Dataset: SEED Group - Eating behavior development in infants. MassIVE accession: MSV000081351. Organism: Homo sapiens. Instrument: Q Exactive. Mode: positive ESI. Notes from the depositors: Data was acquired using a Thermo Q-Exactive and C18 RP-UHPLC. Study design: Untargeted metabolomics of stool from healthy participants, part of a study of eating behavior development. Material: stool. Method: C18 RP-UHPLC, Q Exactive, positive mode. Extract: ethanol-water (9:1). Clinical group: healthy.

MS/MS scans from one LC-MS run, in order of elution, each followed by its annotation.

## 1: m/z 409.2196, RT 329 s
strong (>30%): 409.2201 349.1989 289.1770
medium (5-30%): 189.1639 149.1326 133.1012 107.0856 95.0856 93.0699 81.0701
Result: Likely formula C20H34O7 ([M+Na]+, ion C20H34NaO7+). (p = 0.99)

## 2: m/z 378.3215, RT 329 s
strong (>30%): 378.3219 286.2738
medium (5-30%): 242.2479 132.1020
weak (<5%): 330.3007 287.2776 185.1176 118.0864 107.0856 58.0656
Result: The ion is C20H44NO5+. (p = 0.97)

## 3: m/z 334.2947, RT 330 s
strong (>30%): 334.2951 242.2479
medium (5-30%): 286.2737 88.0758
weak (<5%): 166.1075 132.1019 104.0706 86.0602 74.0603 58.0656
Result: The ion is C18H40NO4+. (p = 0.99)

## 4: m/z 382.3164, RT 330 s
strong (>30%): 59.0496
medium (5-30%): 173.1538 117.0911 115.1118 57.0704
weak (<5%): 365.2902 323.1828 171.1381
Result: Likely formula C19H40O6 ([M+NH4]+, ion C19H44NO6+). (p = 0.98).
Candidates for C19H40O6 [M+NH4]+, with the chance of each: 5,8,11,14-tetramethyl-4,7,10,13,16-pentaoxaicosan-2-ol, CCCCOCC(C)OCC(C)OCC(C)OCC(C)OCC(C)O (21%); CCCCOC(C)COC(C)COC(C)COC(C)COC(C)CO (10%); CC(C)COC(C)COC(C)COC(C)COC(C)COC(C)CO (6%); not listed (63%)

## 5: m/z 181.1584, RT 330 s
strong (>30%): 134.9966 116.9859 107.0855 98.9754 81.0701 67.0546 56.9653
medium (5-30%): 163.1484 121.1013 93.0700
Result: The ion is C12H21O+. (p = 1.00)

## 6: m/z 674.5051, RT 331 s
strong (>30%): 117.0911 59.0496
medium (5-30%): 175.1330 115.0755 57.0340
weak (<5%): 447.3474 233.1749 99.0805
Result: C33H68O12, seen as [M+NH4]+; assigned to PPG (11), CC(O)COC(C)COC(C)COC(C)COC(C)COC(C)COC(C)COC(C)COC(C)COC(C)COC(C)CO. (p = 0.94).
Candidates for C33H68O12 [M+NH4]+, with the chance of each: PPG (11), CC(O)COC(C)COC(C)COC(C)COC(C)COC(C)COC(C)COC(C)COC(C)COC(C)COC(C)CO (94%); not listed (6%)

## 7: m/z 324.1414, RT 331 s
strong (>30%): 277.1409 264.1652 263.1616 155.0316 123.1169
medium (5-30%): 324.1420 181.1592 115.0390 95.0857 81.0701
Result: Likely formula C14H23NO6 ([M+Na]+, ion C14H23NNaO6+). (p = 0.90)

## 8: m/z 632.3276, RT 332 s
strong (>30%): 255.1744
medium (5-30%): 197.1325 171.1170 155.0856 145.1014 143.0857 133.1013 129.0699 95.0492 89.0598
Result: Likely formula C30H46O13 ([M+NH4]+, ion C30H50NO13+). (p = 0.96)

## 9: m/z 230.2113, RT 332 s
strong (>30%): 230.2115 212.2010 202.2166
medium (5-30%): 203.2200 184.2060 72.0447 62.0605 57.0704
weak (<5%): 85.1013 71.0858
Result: Likely formula C13H27NO2 ([M+H]+, ion C13H28NO2+). (p = 0.96)

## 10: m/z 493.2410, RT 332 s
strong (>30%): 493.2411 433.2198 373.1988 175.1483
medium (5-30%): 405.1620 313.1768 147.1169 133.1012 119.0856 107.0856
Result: Likely formula C24H38O9 ([M+Na]+, ion C24H38NaO9+). (p = 0.91)

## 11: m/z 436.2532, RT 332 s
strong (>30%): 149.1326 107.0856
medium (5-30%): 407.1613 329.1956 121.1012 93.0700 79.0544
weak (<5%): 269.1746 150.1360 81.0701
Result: Likely formula C20H34O9 ([M+NH4]+, ion C20H38NO9+). (p = 0.92)

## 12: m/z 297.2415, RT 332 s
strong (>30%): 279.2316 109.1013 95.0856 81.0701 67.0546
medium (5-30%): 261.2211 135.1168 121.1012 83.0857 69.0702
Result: The ion is C18H33O3+. (p = 1.00)

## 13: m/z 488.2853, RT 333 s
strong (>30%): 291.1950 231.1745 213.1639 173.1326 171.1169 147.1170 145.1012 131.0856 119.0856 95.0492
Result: The ion is C24H42NO9+. (p = 0.97)

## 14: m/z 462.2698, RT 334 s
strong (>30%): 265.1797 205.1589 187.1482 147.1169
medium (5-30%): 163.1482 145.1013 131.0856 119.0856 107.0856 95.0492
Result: Likely formula C22H36O9 ([M+NH4]+, ion C22H40NO9+). (p = 0.99)

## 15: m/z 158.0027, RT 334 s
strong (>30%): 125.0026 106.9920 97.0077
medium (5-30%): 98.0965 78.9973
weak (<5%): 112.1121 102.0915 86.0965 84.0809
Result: Unassigned.

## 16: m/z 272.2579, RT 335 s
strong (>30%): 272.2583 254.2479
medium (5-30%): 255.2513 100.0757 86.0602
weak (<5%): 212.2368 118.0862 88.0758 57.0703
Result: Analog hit: N-(10-hydroxy-10-methylundecyl)acetamide | CC(=O)NCCCCCCCCCC(C)(C)O | [M+H]+ | delta +28.0313 | +C2H4. Formula C16H33NO2, [M+H]+. The link is tentative.

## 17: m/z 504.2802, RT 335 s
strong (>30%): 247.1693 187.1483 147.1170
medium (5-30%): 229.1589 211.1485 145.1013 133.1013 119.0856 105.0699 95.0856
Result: Likely formula C24H38O10 ([M+NH4]+, ion C24H42NO10+). (p = 0.99)

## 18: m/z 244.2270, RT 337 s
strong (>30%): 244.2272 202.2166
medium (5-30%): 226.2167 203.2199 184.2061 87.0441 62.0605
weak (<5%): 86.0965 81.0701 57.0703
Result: Likely formula C14H29NO2 ([M+H]+, ion C14H30NO2+). (p = 0.99).
Candidates for C14H29NO2 [M+H]+, with the chance of each: CCCCCCCCCCN(CCO)C(C)=O (in silico) (21%); not listed (79%)

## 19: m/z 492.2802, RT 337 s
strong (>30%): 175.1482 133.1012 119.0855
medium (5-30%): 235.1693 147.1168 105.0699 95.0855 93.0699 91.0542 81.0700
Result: Likely formula C23H38O10 ([M+NH4]+, ion C23H42NO10+). (p = 0.97)

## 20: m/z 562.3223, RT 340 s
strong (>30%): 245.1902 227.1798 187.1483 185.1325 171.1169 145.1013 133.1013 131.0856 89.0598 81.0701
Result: Likely formula C27H44O11 ([M+NH4]+, ion C27H48NO11+). (p = 0.94)
